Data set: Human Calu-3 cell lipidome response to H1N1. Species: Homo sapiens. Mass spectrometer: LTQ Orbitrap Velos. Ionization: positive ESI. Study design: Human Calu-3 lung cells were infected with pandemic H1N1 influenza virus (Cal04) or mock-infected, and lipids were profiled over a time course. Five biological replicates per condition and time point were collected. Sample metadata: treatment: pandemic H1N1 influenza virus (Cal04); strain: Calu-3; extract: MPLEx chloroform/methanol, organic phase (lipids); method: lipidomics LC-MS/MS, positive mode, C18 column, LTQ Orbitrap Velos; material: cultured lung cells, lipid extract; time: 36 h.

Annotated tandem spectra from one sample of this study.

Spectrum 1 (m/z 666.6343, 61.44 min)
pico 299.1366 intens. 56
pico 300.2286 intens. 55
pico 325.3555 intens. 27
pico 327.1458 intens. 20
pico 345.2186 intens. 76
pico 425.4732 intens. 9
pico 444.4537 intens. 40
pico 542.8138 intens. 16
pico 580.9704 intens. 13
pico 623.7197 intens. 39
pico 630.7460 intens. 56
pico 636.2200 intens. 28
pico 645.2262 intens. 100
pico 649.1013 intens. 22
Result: Unassigned.

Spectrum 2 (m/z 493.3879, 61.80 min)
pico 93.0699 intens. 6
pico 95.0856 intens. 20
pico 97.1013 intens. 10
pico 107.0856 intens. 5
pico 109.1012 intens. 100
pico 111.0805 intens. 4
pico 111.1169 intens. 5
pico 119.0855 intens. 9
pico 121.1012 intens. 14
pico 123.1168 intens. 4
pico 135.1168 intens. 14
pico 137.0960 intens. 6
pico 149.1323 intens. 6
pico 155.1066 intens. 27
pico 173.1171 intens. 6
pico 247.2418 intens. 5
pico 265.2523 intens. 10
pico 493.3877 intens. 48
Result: Best ion formula, uncertain: C30H53O5+. Estimated probability 0.73.
Fragment ions: 93.0699 C7H9+ | 95.0856 C7H11+ | 97.1013 C7H13+ | 107.0856 C8H11+ | 109.1012 C8H13+ | 111.0805 C7H11O+ | 111.1169 C8H15+ | 119.0855 C9H11+ | 121.1012 C9H13+ | 123.1168 C9H15+ | 135.1168 C10H15+ | 137.0960 C9H13O+ | 149.1323 C11H17+ | 155.1066 C9H15O2+ | 173.1171 C9H17O3+ | 247.2418 C18H31+ | 265.2523 C18H33O+ | 493.3877 C30H53O5+ (precursor)

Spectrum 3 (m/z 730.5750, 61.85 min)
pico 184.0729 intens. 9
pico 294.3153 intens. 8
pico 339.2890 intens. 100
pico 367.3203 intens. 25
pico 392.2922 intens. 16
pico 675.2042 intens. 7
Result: Composition C41H81NO7P+; not identified further. Likely class: Glycerophospholipids. Estimated probability 0.99.
Fragment ions: 184.0729 C5H15NO4P+ | 294.3153 C20H40N+ | 339.2890 C21H39O3+ | 367.3203 C23H43O3+ | 392.2922 C20H43NO4P+

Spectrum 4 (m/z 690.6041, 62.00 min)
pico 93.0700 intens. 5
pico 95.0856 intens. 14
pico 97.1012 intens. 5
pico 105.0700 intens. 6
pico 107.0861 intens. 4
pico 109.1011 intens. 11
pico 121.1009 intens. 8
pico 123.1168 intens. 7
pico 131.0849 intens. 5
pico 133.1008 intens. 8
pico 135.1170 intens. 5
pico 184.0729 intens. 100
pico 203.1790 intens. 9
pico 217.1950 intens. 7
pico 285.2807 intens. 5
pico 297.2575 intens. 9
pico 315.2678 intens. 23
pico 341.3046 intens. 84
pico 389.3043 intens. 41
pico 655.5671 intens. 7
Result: DG 18:0_22:4, C43H76O5, [M+NH4]+; diacylglycerol by its class-specific fragments. Double-bond positions are not determined.
Fragment ions: 93.0700 C7H9+ | 95.0856 C7H11+ | 97.1012 C7H13+ | 105.0700 C8H9+ | 107.0861 C8H11+ | 109.1011 C8H13+ | 121.1009 C9H13+ | 123.1168 C9H15+ | 131.0849 C10H11+ | 133.1008 C10H13+ | 135.1170 C10H15+ | 203.1790 C15H23+ | 217.1950 C16H25+ | 297.2575 C22H33+ | 315.2678 C22H35O+ | 341.3046 C21H41O3+ | 389.3043 C25H41O3+ | 655.5671 C43H75O4+

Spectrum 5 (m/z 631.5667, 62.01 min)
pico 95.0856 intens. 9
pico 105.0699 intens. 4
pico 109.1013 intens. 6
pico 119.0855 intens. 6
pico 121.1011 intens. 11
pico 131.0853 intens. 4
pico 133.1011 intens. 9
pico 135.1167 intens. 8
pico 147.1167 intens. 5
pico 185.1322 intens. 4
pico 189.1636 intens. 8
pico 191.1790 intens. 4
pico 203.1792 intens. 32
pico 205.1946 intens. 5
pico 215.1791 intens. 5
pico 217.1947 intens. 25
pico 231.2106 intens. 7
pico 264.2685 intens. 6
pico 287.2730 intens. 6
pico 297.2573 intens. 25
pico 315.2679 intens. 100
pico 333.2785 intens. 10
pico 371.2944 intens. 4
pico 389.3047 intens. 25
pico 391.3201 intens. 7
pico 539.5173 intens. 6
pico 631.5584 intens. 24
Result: Composition C41H75O4+; not identified further. Likely class: Glycerolipids. Estimated probability 0.93.
Fragment ions: 95.0856 C7H11+ | 105.0699 C8H9+ | 109.1013 C8H13+ | 119.0855 C9H11+ | 121.1011 C9H13+ | 131.0853 C10H11+ | 133.1011 C10H13+ | 135.1167 C10H15+ | 147.1167 C11H15+ | 185.1322 C14H17+ | 189.1636 C14H21+ | 191.1790 C14H23+ | 203.1792 C15H23+ | 205.1946 C15H25+ | 215.1791 C16H23+ | 217.1947 C16H25+ | 231.2106 C17H27+ | 287.2730 C21H35+ | 297.2573 C22H33+ | 315.2679 C22H35O+ | 333.2785 C22H37O2+ | 389.3047 C25H41O3+ | 391.3201 C25H43O3+ | 539.5173 C38H67O+ | 631.5584 C41H75O4+ (precursor)

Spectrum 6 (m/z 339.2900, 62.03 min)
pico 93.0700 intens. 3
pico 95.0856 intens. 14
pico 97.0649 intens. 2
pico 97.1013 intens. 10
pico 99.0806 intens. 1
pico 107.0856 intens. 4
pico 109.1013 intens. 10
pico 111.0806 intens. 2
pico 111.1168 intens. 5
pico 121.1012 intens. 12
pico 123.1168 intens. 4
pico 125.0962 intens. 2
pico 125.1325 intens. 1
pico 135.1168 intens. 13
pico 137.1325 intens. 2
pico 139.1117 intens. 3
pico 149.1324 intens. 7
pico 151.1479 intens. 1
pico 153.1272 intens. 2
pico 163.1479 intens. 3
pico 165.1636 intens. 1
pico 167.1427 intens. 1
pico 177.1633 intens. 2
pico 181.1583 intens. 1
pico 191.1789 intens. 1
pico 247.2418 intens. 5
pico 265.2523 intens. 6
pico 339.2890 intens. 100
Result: [M+H-H2O]+ of MG 18:1, C21H40O4; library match, given at the level the spectrum supports.
Fragment ions: 93.0700 C7H9+ | 95.0856 C7H11+ | 97.0649 C6H9O+ | 97.1013 C7H13+ | 99.0806 C6H11O+ | 107.0856 C8H11+ | 109.1013 C8H13+ | 111.0806 C7H11O+ | 111.1168 C8H15+ | 121.1012 C9H13+ | 123.1168 C9H15+ | 125.0962 C8H13O+ | 125.1325 C9H17+ | 135.1168 C10H15+ | 137.1325 C10H17+ | 139.1117 C9H15O+ | 149.1324 C11H17+ | 151.1479 C11H19+ | 153.1272 C10H17O+ | 163.1479 C12H19+ | 165.1636 C12H21+ | 167.1427 C11H19O+ | 177.1633 C13H21+ | 181.1583 C12H21O+ | 191.1789 C14H23+ | 247.2418 C18H31+ | 265.2523 C18H33O+ | 339.2890 C21H39O3+ (precursor)

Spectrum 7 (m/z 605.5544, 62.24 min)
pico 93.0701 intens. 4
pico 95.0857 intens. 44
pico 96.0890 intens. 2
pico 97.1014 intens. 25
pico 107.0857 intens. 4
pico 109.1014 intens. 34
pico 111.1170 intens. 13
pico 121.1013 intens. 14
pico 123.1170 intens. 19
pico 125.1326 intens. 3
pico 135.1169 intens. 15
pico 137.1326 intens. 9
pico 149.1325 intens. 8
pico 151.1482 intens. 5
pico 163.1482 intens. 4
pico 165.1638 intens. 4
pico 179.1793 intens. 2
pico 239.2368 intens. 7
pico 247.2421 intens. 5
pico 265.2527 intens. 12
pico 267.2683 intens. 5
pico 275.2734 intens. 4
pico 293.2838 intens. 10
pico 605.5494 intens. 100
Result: Composition C39H73O4+; not identified further. Likely class: Glycerolipids. Estimated probability 1.00.
Fragment ions: 93.0701 C7H9+ | 95.0857 C7H11+ | 97.1014 C7H13+ | 107.0857 C8H11+ | 109.1014 C8H13+ | 111.1170 C8H15+ | 121.1013 C9H13+ | 123.1170 C9H15+ | 125.1326 C9H17+ | 135.1169 C10H15+ | 137.1326 C10H17+ | 149.1325 C11H17+ | 151.1482 C11H19+ | 163.1482 C12H19+ | 165.1638 C12H21+ | 179.1793 C13H23+ | 239.2368 C16H31O+ | 247.2421 C18H31+ | 265.2527 C18H33O+ | 267.2683 C18H35O+ | 275.2734 C20H35+ | 293.2838 C20H37O+ | 605.5494 C39H73O4+ (precursor)

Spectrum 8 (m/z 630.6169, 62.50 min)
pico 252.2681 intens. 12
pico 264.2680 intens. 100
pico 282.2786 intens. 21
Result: Likely formula C42H81NO3 ([M+H-H2O]+, ion C42H80NO2+). Estimated probability 1.00.
Fragment ions: 252.2681 C17H34N+ | 264.2680 C18H34N+ | 282.2786 C18H36NO+

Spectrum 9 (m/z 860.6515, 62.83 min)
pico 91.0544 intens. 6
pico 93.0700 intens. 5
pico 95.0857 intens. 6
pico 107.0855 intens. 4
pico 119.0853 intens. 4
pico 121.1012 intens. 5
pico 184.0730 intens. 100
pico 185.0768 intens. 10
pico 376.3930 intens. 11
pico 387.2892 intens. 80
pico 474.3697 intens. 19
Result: Composition C51H91NO7P+; not identified further. Likely class: Glycerophospholipids. Estimated probability 0.93.
Fragment ions: 91.0544 C7H7+ | 93.0700 C7H9+ | 95.0857 C7H11+ | 107.0855 C8H11+ | 119.0853 C9H11+ | 121.1012 C9H13+ | 184.0730 C5H15NO4P+ | 376.3930 C26H50N+ | 387.2892 C25H39O3+ | 474.3697 C26H53NO4P+

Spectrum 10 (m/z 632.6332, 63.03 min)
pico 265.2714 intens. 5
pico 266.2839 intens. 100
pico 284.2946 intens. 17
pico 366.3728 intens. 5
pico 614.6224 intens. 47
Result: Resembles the [M+H]+ spectrum of Cer 42:1;O2 (m/z 650.6446); the precursor differs by -H2O. Ion formula C42H82NO2+. Suggests water lost: an anhydro form, or an in-source dehydration ion of the same compound. Treat the relationship as a lead only.
Fragment ions: 266.2839 C18H36N+ | 284.2946 C18H38NO+ | 366.3728 C24H48NO+ | 614.6224 C42H80NO+

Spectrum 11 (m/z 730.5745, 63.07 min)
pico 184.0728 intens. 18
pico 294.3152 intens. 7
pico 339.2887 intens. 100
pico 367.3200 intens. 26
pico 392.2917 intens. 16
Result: Composition C41H81NO7P+; not identified further. Likely class: Glycerophospholipids. Estimated probability 0.99.
Fragment ions: 184.0728 C5H15NO4P+ | 294.3152 C20H40N+ | 339.2887 C21H39O3+ | 367.3200 C23H43O3+ | 392.2917 C20H43NO4P+

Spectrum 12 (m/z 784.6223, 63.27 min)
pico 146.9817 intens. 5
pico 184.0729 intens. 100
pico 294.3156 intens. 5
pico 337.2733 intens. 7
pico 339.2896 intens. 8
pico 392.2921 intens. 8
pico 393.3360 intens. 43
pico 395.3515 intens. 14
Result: Composition C45H87NO7P+; not identified further. Likely class: Glycerophospholipids. Estimated probability 0.97.
Fragment ions: 184.0729 C5H15NO4P+ | 294.3156 C20H40N+ | 337.2733 C21H37O3+ | 339.2896 C21H39O3+ | 392.2921 C20H43NO4P+ | 393.3360 C25H45O3+ | 395.3515 C25H47O3+

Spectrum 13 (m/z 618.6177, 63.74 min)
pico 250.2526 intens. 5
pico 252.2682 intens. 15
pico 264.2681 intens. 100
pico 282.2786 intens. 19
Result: Head-group and chain ions give ceramide: Cer 18:1;O2/23:0, C41H81NO3, [M+H-H2O]+. Double-bond positions are not determined.
Fragment ions: 250.2526 C17H32N+ | 252.2682 C17H34N+ | 264.2681 C18H34N+ | 282.2786 C18H36NO+

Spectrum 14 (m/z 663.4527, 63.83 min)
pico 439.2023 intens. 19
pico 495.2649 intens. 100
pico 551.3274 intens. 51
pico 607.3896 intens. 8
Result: [M+H]+, C42H63O4P, CC(C)(C)c1ccc(OP(=O)(Oc2ccc(C(C)(C)C)cc2C(C)(C)C)Oc2ccc(C(C)(C)C)cc2C(C)(C)C)c(C(C)(C)C)c1, Tris(2,4-di-tert-butylphenyl)phosphate [level 2]. Compound class: Organic acids and derivatives > Organic phosphoric acids and derivatives.
Fragment ions: 439.2023 C26H32O4P+ | 495.2649 C30H40O4P+ | 551.3274 C34H48O4P+ | 607.3896 C38H56O4P+

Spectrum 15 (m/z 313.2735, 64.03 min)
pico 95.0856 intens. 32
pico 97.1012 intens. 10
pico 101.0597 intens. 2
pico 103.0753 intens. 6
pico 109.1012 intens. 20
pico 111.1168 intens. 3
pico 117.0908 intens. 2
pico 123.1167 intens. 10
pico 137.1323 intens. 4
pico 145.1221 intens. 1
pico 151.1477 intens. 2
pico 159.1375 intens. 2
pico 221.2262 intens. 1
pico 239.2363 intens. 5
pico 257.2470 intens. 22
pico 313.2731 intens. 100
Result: Composition C19H37O3+; not identified further. Estimated probability 1.00.
Fragment ions: 95.0856 C7H11+ | 97.1012 C7H13+ | 101.0597 C5H9O2+ | 103.0753 C5H11O2+ | 109.1012 C8H13+ | 111.1168 C8H15+ | 117.0908 C6H13O2+ | 123.1167 C9H15+ | 137.1323 C10H17+ | 145.1221 C8H17O2+ | 151.1477 C11H19+ | 159.1375 C9H19O2+ | 221.2262 C16H29+ | 239.2363 C16H31O+ | 257.2470 C16H33O2+ | 313.2731 C19H37O3+ (precursor)

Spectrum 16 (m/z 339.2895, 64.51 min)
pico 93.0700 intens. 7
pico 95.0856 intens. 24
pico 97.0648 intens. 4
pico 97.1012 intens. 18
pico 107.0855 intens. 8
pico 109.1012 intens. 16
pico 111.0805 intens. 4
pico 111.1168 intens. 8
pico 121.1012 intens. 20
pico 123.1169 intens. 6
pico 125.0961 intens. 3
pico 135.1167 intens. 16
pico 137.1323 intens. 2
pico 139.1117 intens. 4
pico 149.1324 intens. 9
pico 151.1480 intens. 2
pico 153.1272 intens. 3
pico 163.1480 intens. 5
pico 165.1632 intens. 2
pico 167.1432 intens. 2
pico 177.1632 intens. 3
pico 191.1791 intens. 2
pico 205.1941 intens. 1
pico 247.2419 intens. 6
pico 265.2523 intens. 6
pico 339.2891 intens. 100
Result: Composition C21H39O3+; not identified further. May be an in-source fragment. Estimated probability 1.00.
Fragment ions: 93.0700 C7H9+ | 95.0856 C7H11+ | 97.0648 C6H9O+ | 97.1012 C7H13+ | 107.0855 C8H11+ | 109.1012 C8H13+ | 111.0805 C7H11O+ | 111.1168 C8H15+ | 121.1012 C9H13+ | 123.1169 C9H15+ | 125.0961 C8H13O+ | 135.1167 C10H15+ | 137.1323 C10H17+ | 139.1117 C9H15O+ | 149.1324 C11H17+ | 151.1480 C11H19+ | 153.1272 C10H17O+ | 163.1480 C12H19+ | 165.1632 C12H21+ | 167.1432 C11H19O+ | 177.1632 C13H21+ | 191.1791 C14H23+ | 205.1941 C15H25+ | 247.2419 C18H31+ | 265.2523 C18H33O+ | 339.2891 C21H39O3+ (precursor)

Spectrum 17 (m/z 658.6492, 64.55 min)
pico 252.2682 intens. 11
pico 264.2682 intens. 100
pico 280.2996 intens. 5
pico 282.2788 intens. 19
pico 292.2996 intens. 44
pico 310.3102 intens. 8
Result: [M+H-H2O]+ of Cer 44:2;O2, C44H85NO3 (rule-based lipid annotation).
Fragment ions: 252.2682 C17H34N+ | 264.2682 C18H34N+ | 280.2996 C19H38N+ | 282.2788 C18H36NO+ | 292.2996 C20H38N+ | 310.3102 C20H40NO+

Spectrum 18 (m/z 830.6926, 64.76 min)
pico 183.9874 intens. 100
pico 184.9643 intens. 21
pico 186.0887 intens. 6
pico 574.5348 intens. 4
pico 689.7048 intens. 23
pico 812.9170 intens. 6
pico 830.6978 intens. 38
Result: No confident match or formula.

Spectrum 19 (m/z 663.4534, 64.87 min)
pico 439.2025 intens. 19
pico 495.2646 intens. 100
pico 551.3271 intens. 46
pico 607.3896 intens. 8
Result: [M+H]+, C42H63O4P, CC(C)(C)c1ccc(OP(=O)(Oc2ccc(C(C)(C)C)cc2C(C)(C)C)Oc2ccc(C(C)(C)C)cc2C(C)(C)C)c(C(C)(C)C)c1, Tris(2,4-di-tert-butylphenyl)phosphate [level 2].
Fragment ions: 439.2025 C26H32O4P+ | 495.2646 C30H40O4P+ | 551.3271 C34H48O4P+ | 607.3896 C38H56O4P+

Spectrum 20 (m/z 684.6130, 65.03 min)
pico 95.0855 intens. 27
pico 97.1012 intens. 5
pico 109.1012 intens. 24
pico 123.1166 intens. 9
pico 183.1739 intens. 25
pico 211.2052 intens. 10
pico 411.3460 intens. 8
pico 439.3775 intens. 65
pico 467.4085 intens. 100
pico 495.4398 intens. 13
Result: Lipid: TG 38:0 (C41H78O6, [M+NH4]+).
Fragment ions: 95.0855 C7H11+ | 97.1012 C7H13+ | 109.1012 C8H13+ | 123.1166 C9H15+ | 183.1739 C12H23O+ | 211.2052 C14H27O+ | 411.3460 C25H47O4+ | 439.3775 C27H51O4+ | 467.4085 C29H55O4+ | 495.4398 C31H59O4+

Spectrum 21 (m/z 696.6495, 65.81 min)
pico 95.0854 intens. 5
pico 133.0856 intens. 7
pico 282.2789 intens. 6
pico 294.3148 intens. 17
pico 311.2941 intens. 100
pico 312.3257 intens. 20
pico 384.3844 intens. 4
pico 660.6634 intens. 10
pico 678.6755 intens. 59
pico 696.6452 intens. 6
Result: Composition C43H86NO5+; not identified further. Likely class: Glycerolipids. Estimated probability 0.97.
Fragment ions: 95.0854 C7H11+ | 282.2789 C18H36NO+ | 294.3148 C20H40N+ | 311.2941 C20H39O2+ | 312.3257 C20H42NO+ | 384.3844 C24H50NO2+ | 696.6452 C43H86NO5+ (precursor)

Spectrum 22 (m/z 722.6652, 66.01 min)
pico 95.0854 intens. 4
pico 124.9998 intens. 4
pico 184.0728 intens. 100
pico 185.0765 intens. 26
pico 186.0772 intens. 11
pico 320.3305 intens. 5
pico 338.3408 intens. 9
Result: [M+NH4]+ of DG 42:2, C45H84O5; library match, given at the level the spectrum supports.
Fragment ions: 95.0854 C7H11+ | 184.0728 C9H12O4+• | 320.3305 C22H42N+ | 338.3408 C22H44NO+
